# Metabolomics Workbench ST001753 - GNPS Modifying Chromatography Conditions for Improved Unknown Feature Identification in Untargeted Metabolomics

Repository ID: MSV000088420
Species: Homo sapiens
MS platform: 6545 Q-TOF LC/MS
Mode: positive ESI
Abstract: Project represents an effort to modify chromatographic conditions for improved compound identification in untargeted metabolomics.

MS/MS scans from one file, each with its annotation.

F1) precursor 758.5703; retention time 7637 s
184.0731;100 C5H15NO4P+
758.5662;53 C42H81NO8P+ (precursor)
124.9987;8 C2H6O4P+
185.0754;7
281.0475;3
635.2810;3
555.9085;2
282.0406;2
496.3454;2
Annotation: Fragments are those of a phosphatidylcholine. Mass fits PC 34:2, C42H80NO8P, as [M+H]+.

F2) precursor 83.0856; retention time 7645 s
55.0548;100 C4H7+ (loss of C2H4)
41.0391;75 C3H5+ (loss of C3H6)
43.0430;43
42.0340;37
53.9398;31
43.0543;25 C3H7+ (loss of C3H4)
56.0509;11
54.9470;7
55.0789;4
Annotation: The ion is C6H11+. (p = 0.94)

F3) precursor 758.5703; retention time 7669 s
184.0721;100 C5H15NO4P+
758.5637;39 C42H81NO8P+ (precursor)
104.1053;6
673.1177;3
86.0937;2
Annotation: phosphatidylcholine; PC 34:2; C42H80NO8P; [M+H]+.

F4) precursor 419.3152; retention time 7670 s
71.0859;100 C5H11+
149.0234;61 C8H5O3+
85.1010;27 C6H13+
57.0701;27 C4H9+
43.0550;6 C3H7+
167.0274;3
333.2017;3
350.9943;3
174.0106;2
Annotation: [M+H]+ of Bis(3,5,5-trimethylhexyl) phthalate (C26H42O4); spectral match. CC(CCOC(=O)c1ccccc1C(=O)OCCC(C)CC(C)(C)C)CC(C)(C)C Regioisomers cannot be ruled out by MS2.

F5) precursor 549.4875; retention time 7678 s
549.4883;100 C35H65O4+ (precursor)
81.0697;12 C6H9+
95.0860;11 C7H11+
57.0712;11
83.0859;11 C6H11+
121.1001;10 C9H13+
85.1016;10 C6H13+
71.0860;9 C5H11+
265.2516;8 C18H33O+
211.2057;7 C14H27O+
111.1152;7
151.1453;5
87.0439;4 C4H7O2+
72.0874;4
55.0532;4 C4H7+
153.1284;4
123.1155;4
98.0682;4
99.0803;3 C6H11O+
219.2060;3
507.3590;3
237.2145;3
Annotation: C35H65O4+; most likely C35H66O5 as [M+H-H2O]+. No structure assigned. Class: Glycerolipids. (p = 0.91)

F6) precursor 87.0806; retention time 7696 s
55.0536;100 C4H7+ (loss of CH4O)
43.0181;74 C2H3O+ (loss of C3H8)
70.9419;46
55.9334;21
69.9348;14
45.0331;14 C2H5O+ (loss of C3H6)
56.9427;12
44.0494;6
43.0393;3
Annotation: C5H11O+; most likely C5H10O as [M+H]+. No structure assigned. Class: Organooxygen compounds. (p = 0.97).
Structure candidates for C5H10O [M+H]+, most likely first: 2-Pentanone, CCCC(C)=O: 9%; PRENOL, CC(C)=CCO: 5%; 2-penten-1-ol, CCC=CCO: 4%; something else: 82%

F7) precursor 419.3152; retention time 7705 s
149.0225;100 C8H5O3+
71.0859;87 C5H11+
57.0702;65 C4H9+
85.1017;38 C6H13+
43.0540;12 C3H7+
95.0465;7
282.8557;6
241.9283;4
185.1323;4
313.8603;3
305.1656;3
280.8190;3
341.7707;2
Annotation: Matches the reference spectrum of Bis(3,5,5-trimethylhexyl) phthalate. Formula C26H42O4, ion [M+H]+, structure CC(CCOC(=O)c1ccccc1C(=O)OCCC(C)CC(C)(C)C)CC(C)(C)C. Ambiguous: Diisononyl phthalate (CC(C)CCCCCCOC(=O)c1ccccc1C(=O)OCCCCCCC(C)C) fits too.

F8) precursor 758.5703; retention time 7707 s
184.0729;100 C5H15NO4P+
758.5629;38 C42H81NO8P+ (precursor)
Annotation: phosphatidylcholine; PC 34:2; C42H80NO8P; [M+H]+.

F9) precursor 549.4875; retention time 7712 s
549.4858;100 C35H65O4+ (precursor)
57.0700;23 C4H9+
95.0855;16 C7H11+
97.1004;16 C7H13+
81.0699;11 C6H9+
85.1009;11 C6H13+
123.1188;10
71.0844;9 C5H11+
83.0841;9
107.0856;8 C8H11+
55.0537;7 C4H7+
167.0678;7
239.2317;6
109.0988;6
98.1038;6
113.0963;6 C7H13O+
211.2035;5
67.0541;5 C5H7+
177.1109;4
99.0792;4
43.0536;3 C3H7+
64.9778;3
Annotation: The ion is C35H65O4+. (p = 0.92)

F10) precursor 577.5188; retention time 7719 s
577.5198;100 C37H69O4+ (precursor)
95.0854;41 C7H11+
83.0853;21 C6H11+
71.0860;15 C5H11+
57.0706;12 C4H9+
90.9785;11
247.2398;10
110.1049;9
528.0803;9
100.1126;8
247.9420;8
109.0989;8
305.9498;7
67.0545;7 C5H7+
226.9553;6
265.2476;4
79.0537;4 C6H7+
81.0700;4 C6H9+
99.0792;4
316.0956;3
406.1380;3
128.1472;3
Annotation: The ion is C37H69O4+. Class: Glycerolipids. (p = 0.99)

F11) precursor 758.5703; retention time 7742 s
184.0718;100 C9H12O4+•
758.5707;55 C42H81NO8P+ (precursor)
60.0803;4
Annotation: Lipid: PC 34:2 (C42H80NO8P, [M+H]+).

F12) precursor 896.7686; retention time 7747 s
551.5004;100 C35H67O4+
623.5016;32 C41H67O4+
896.7673;32 C57H102NO6+ (precursor)
311.2351;16 C22H31O+
552.5038;12
313.2693;11
293.2222;10
828.7147;8
239.2349;8
879.7388;7 C57H99O6+ (loss of NH3)
624.4999;7
119.0841;7
161.1313;6 C12H17+
71.0855;5 C5H11+
171.1143;5
197.1316;4 C15H17+
283.2381;4
880.7416;4
90.0907;4
599.5012;3
149.0964;3
245.1820;3
Annotation: [M+NH4]+ of TG 54:6, C57H98O6 (rule-based lipid annotation).
